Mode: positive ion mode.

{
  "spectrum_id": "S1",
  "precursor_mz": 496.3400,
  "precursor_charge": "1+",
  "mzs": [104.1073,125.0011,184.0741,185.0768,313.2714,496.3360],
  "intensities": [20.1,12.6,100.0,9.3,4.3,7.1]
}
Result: lysophosphatidylcholine; LPC 16:0; C24H50NO7P; [M+H]+. Branching and the place of the chain on the backbone are not determined. RT = 4.0 min.
Fragment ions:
496.3360 = precursor
184.0741 = C5H15NO4P+
125.0011 = C2H6O4P+
104.1073 = C5H14NO+

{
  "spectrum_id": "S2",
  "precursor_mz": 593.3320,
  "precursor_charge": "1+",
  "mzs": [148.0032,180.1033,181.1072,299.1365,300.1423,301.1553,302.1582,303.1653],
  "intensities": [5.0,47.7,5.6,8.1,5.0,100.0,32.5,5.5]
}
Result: Likely formula C33H44N4O6 ([M+H]+, ion C33H45N4O6+). Likely class: Tetrapyrroles and derivatives. Confidence 0.95. RT = 4.0 min.
Fragment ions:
303.1653 = C12H23N4O5+
301.1553 = C17H21N2O3+
299.1365 = C12H19N4O5+
180.1033 = C10H14NO2+
Possible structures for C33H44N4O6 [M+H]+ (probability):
Urobilinogen, CCC1=C(C)C(Cc2[nH]c(Cc3[nH]c(CC4NC(=O)C(C)=C4CC)c(C)c3CCC(=O)O)c(CCC(=O)O)c2C)NC1=O, p=45%
not listed, p=55%

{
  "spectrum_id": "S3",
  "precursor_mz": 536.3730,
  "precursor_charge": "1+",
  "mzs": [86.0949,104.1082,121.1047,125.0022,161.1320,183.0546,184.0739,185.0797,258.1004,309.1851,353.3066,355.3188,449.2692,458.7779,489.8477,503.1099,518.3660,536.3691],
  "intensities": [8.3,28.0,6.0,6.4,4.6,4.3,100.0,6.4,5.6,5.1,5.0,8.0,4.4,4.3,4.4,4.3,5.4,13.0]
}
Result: Level 3: LPC 19:1 | C27H54NO7P | [M+H]+. RT = 4.1 min.
Fragment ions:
536.3691 = precursor
449.2692 = C22H42O7P+
355.3188 = C22H43O3+
353.3066 = C22H41O3+
309.1851 = C14H30O5P+
184.0739 = C5H15NO4P+
161.1320 = C12H17+
104.1082 = C5H14NO+

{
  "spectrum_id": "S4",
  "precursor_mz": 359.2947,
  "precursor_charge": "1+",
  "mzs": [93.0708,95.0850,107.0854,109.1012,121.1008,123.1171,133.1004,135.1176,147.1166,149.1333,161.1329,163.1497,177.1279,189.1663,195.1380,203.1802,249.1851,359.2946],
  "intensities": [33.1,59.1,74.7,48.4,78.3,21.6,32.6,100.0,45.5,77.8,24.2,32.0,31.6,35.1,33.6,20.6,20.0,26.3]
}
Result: Composition C24H39O2+; not identified further. Likely class: Steroids and steroid derivatives. Confidence 1.00. RT = 4.2 min.
Fragment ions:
359.2946 = precursor
249.1851 = C16H25O2+
203.1802 = C15H23+
195.1380 = C12H19O2+
177.1279 = C12H17O+
163.1497 = C12H19+
161.1329 = C12H17+
149.1333 = C11H17+
147.1166 = C11H15+
135.1176 = C10H15+
133.1004 = C10H13+
123.1171 = C9H15+
121.1008 = C9H13+
109.1012 = C8H13+
107.0854 = C8H11+
95.0850 = C7H11+
93.0708 = C7H9+

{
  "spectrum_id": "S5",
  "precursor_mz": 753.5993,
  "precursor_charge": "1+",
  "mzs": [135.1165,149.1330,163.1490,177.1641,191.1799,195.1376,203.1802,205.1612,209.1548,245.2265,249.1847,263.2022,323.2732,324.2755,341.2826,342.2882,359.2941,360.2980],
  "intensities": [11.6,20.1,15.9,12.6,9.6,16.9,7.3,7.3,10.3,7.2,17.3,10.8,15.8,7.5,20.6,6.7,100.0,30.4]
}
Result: Composition C48H81O6+; not identified further. Likely class: Steroids and steroid derivatives. Confidence 1.00. RT = 4.2 min.
Fragment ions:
359.2941 = C24H39O2+
341.2826 = C24H37O+
323.2732 = C24H35+
263.2022 = C17H27O2+
249.1847 = C16H25O2+
245.2265 = C18H29+
209.1548 = C13H21O2+
203.1802 = C15H23+
195.1376 = C12H19O2+
191.1799 = C14H23+
177.1641 = C13H21+
163.1490 = C12H19+
149.1330 = C11H17+
135.1165 = C10H15+

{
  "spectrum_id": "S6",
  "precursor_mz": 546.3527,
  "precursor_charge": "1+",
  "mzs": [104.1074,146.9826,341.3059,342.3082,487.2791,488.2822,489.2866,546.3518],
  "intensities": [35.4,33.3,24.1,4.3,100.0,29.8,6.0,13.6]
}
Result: Lipid LPC 18:0 (C26H54NO7P, [M+Na]+), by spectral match. Belongs to lysophosphatidylcholine. RT = 4.3 min.
Fragment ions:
546.3518 = precursor
487.2791 = C23H45NaO7P+
341.3059 = C21H41O3+
146.9826 = C2H5NaO4P+
104.1074 = C5H14NO+

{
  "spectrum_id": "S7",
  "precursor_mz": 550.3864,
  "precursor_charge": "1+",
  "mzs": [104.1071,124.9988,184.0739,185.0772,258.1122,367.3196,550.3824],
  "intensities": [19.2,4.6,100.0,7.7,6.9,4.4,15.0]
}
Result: Level 3: LPC 20:1 | C28H56NO7P | [M+H]+. RT = 4.4 min.
Fragment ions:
550.3824 = precursor
367.3196 = C23H43O3+
184.0739 = C5H15NO4P+
104.1071 = C5H14NO+

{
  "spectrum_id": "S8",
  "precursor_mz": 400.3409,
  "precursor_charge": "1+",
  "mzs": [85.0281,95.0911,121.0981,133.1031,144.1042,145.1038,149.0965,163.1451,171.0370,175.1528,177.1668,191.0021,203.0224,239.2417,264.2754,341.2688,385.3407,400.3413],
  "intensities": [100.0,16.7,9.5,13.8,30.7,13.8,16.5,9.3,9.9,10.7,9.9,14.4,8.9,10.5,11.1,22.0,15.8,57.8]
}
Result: Composition C23H46NO4+; not identified further. Likely class: Fatty Acyls. Confidence 0.98. RT = 4.5 min.
Fragment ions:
400.3413 = precursor
341.2688 = C20H37O4+
149.0965 = C10H13O+
85.0281 = C4H5O2+

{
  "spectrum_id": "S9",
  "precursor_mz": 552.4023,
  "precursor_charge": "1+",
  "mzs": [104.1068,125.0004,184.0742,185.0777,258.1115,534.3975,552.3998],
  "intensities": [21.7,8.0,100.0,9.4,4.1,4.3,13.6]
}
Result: Lipid: LPC 20:0 (C28H58NO7P, [M+H]+). The spectrum gives chain length, not branching or attachment site. RT = 4.5 min.
Fragment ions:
552.3998 = precursor
184.0742 = C5H15NO4P+
125.0004 = C2H6O4P+
104.1068 = C5H14NO+

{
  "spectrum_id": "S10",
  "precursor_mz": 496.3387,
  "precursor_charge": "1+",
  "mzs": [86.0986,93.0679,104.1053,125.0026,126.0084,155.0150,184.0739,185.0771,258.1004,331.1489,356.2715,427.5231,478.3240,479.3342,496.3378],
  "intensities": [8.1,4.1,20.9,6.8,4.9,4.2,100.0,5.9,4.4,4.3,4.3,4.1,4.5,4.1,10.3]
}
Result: Composition C24H51NO7P+; not identified further. Likely class: Glycerophospholipids. Confidence 1.00. RT = 4.5 min.
Fragment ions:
496.3378 = precursor
184.0739 = C5H15NO4P+

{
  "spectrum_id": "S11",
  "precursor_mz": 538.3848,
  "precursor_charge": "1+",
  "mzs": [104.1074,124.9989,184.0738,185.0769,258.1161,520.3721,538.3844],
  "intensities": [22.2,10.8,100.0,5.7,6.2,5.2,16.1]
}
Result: LPC 19:0, C27H56NO7P, [M+H]+; lysophosphatidylcholine by its class-specific fragments. Branching and the place of the chain on the backbone are not determined. RT = 4.6 min.
Fragment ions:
538.3844 = precursor
184.0738 = C5H15NO4P+
124.9989 = C2H6O4P+
104.1074 = C5H14NO+

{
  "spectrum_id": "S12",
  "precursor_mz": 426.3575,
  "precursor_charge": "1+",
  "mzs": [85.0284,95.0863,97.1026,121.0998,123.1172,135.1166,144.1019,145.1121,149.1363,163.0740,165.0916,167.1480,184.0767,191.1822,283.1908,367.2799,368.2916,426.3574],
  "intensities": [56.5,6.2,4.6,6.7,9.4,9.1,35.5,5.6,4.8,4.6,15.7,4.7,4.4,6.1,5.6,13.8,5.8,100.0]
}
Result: Composition C25H48NO4+; not identified further. Likely class: Fatty Acyls. Confidence 0.99. RT = 4.7 min.
Fragment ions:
426.3574 = precursor
283.1908 = C16H27O4+
165.0916 = C10H13O2+
144.1019 = C7H14NO2+
135.1166 = C10H15+
123.1172 = C9H15+
97.1026 = C7H13+
95.0863 = C7H11+
85.0284 = C4H5O2+

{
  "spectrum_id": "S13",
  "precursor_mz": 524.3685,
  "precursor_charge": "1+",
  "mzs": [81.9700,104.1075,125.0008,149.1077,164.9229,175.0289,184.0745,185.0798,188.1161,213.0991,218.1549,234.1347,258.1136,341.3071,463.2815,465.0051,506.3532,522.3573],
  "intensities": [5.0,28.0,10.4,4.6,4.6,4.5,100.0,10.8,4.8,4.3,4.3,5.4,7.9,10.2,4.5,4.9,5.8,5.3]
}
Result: [M+H]+ of LPC 18:0, C26H54NO7P (rule-based lipid annotation). The spectrum gives chain length, not branching or attachment site. RT = 4.8 min.
Fragment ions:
341.3071 = C21H41O3+
218.1549 = C14H20NO+
184.0745 = C5H15NO4P+
125.0008 = C2H6O4P+
104.1075 = C5H14NO+

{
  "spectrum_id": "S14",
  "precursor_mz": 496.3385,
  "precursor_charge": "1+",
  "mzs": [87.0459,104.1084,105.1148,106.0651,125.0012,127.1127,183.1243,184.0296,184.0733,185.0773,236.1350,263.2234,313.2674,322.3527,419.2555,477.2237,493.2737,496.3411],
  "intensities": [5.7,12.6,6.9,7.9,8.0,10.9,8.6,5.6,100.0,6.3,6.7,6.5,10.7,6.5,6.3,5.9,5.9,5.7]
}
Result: Lipid: LPC 16:0 (C24H50NO7P, [M+H]+). RT = 5.1 min.
Fragment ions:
496.3411 = precursor
419.2555 = C21H40O6P+
263.2234 = C14H31O4+
184.0733 = C5H15NO4P+
127.1127 = C8H15O+
125.0012 = C2H6O4P+
106.0651 = C7H8N+
104.1084 = C5H14NO+

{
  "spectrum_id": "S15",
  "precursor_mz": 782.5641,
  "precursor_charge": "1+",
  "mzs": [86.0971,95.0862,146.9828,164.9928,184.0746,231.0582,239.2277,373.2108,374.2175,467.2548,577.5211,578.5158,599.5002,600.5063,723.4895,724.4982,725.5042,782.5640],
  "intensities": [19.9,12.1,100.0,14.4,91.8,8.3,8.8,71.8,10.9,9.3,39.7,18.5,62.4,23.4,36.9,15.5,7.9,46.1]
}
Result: Composition C42H82NNaO8P+; not identified further. Likely class: Glycerophospholipids. Confidence 1.00. RT = 5.4 min.
Fragment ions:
782.5640 = precursor
723.4895 = C39H73NaO8P+
467.2548 = C23H41NaO6P+
164.9928 = C2H7NaO5P+
146.9828 = C2H5NaO4P+
95.0862 = C7H11+
86.0971 = C5H12N+

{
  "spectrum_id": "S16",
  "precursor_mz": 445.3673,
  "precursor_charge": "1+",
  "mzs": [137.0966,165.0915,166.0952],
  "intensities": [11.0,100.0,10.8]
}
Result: Likely formula C29H48O3 ([M+H]+, ion C29H49O3+). Likely class: Prenol lipids. Confidence 0.92. RT = 5.5 min.
Fragment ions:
165.0915 = C10H13O2+
137.0966 = C9H13O+
Possible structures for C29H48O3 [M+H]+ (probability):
Cc1c(C)c2c(c(C)c1O)CCC(C)(CCCC(C)CCCC(C)CCCC(C)C=O)O2 (in silico), p=9%
Cc1c(C)c2c(c(C)c1O)CCC(C)(CCCC(C)CCCC(C)CCCC1(C)CO1)O2 (in silico), p=4%
Cc1c(C)c2c(c(C)c1O)CC(=O)C(C)(CCCC(C)CCCC(C)CCCC(C)C)O2, p=3%
not listed, p=84%

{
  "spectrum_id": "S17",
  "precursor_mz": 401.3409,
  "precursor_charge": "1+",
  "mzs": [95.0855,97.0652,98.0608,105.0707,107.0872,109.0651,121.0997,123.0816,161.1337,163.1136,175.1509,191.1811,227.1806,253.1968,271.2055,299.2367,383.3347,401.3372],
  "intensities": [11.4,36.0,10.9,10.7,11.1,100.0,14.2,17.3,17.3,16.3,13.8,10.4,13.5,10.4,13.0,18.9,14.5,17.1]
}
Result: Likely formula C27H44O2 ([M+H]+, ion C27H45O2+). Likely class: Steroids and steroid derivatives. Confidence 0.96. RT = 5.7 min.
Fragment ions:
299.2367 = C21H31O+
271.2055 = C19H27O+
227.1806 = C17H23+
191.1811 = C14H23+
161.1337 = C12H17+
123.0816 = C8H11O+
109.0651 = C7H9O+
105.0707 = C8H9+
97.0652 = C6H9O+
95.0855 = C7H11+
Possible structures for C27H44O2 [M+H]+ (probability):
CC(C)CC(O)CC(C)C1CCC2C3CCC4=CC(=O)CCC4(C)C3CCC12C, p=25%
CC(C)CCC(O)C(C)C1CCC2C3CCC4=CC(=O)CCC4(C)C3CCC12C, p=8%
3-oxocholest-4-en-26-ol, CC(CO)CCCC(C)C1CCC2C3CCC4=CC(=O)CCC4(C)C3CCC12C, p=5%
CC(C)C(O)CCC(C)C1CCC2C3CCC4=CC(=O)CCC4(C)C3CCC12C (in silico), p=3%
not listed, p=59%

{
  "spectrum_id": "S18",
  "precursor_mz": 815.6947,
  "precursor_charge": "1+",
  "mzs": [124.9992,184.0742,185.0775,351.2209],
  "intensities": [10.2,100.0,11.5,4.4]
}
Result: Lipid: SM 42:1;O2 (C47H95N2O6P, [M+H]+). RT = 6.0 min.
Fragment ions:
184.0742 = C5H15NO4P+

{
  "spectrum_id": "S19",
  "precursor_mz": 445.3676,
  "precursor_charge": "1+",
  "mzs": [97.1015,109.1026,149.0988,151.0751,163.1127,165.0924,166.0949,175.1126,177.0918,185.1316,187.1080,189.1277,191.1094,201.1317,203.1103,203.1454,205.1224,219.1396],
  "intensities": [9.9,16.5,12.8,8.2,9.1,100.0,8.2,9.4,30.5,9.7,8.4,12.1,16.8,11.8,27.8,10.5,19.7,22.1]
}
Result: Composition C29H49O3+; not identified further. Likely class: Prenol lipids. Confidence 1.00. RT = 6.1 min.
Fragment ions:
219.1396 = C14H19O2+
205.1224 = C13H17O2+
189.1277 = C13H17O+
185.1316 = C14H17+
177.0918 = C11H13O2+
175.1126 = C12H15O+
165.0924 = C10H13O2+
163.1127 = C11H15O+
151.0751 = C9H11O2+
109.1026 = C8H13+
97.1015 = C7H13+

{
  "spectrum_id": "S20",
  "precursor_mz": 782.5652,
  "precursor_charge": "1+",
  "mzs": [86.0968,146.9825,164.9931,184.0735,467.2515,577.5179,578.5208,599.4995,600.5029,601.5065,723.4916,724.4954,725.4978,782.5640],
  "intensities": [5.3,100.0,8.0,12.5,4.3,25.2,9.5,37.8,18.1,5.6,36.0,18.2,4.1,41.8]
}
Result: Likely formula C42H82NO8P ([M+Na]+, ion C42H82NNaO8P+). Likely class: Glycerophospholipids. Confidence 0.96. RT = 6.3 min.
Fragment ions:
724.4954 = C38H72NNaO8P+
723.4916 = C39H73NaO8P+
467.2515 = C23H41NaO6P+
164.9931 = C2H7NaO5P+
146.9825 = C2H5NaO4P+
86.0968 = C5H12N+

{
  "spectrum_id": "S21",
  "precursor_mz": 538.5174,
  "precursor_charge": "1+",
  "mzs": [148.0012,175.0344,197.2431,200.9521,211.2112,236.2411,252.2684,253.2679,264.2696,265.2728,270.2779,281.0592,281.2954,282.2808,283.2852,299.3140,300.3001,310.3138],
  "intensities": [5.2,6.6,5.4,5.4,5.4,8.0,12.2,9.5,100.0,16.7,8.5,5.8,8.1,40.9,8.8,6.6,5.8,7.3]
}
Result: Fragments are those of a ceramide. Mass fits Cer 18:1;O2/16:0, C34H67NO3, as [M+H]+. Double-bond positions are not determined. RT = 7.6 min.
Fragment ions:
282.2808 = C18H36NO+
270.2779 = C17H36NO+
264.2696 = C18H34N+
252.2684 = C17H34N+

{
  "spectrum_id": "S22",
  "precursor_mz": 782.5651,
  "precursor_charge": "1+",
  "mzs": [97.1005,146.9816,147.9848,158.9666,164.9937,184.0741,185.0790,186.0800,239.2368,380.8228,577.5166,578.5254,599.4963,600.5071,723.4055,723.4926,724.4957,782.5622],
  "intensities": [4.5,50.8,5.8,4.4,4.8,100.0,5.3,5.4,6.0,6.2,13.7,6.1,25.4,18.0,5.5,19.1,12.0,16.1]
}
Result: Composition C42H82NNaO8P+; not identified further. Likely class: Glycerophospholipids. Confidence 1.00. RT = 8.0 min.
Fragment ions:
724.4957 = C38H72NNaO8P+
723.4926 = C39H73NaO8P+
600.5071 = C33H72NNaO4P+
239.2368 = C16H31O+
164.9937 = C2H7NaO5P+
146.9816 = C2H5NaO4P+
97.1005 = C7H13+

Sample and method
Species: Mus musculus
Acquired on: impact
Study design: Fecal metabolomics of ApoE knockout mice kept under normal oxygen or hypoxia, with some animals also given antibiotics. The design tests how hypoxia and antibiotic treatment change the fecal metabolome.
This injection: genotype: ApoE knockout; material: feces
Project: ApoE-Knockout Mice Hypoxia Antibiotics
Keywords: Fecal, Mouse, Hypoxia
MassIVE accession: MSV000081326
